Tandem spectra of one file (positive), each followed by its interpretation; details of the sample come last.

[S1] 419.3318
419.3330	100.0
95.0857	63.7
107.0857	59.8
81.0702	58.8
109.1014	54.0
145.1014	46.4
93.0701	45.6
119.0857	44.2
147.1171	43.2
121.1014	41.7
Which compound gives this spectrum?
Ion formula probably C30H43O+. Retention 12.0 min.

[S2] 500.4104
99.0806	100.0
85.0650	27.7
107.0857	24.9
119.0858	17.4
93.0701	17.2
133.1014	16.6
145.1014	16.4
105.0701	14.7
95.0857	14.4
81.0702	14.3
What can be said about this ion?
Main product ions: 99.0806 C6H11O+, 85.0650 C5H9O+. C32H54NO3+; most likely C32H50O3 as [M+NH4]+. No structure assigned. Retention 12.0 min.

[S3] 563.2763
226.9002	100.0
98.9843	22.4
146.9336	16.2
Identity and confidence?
No confident match or formula. Retention 12.0 min.

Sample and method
Source given for the study: environmental samples
Instrument: Q Exactive
Study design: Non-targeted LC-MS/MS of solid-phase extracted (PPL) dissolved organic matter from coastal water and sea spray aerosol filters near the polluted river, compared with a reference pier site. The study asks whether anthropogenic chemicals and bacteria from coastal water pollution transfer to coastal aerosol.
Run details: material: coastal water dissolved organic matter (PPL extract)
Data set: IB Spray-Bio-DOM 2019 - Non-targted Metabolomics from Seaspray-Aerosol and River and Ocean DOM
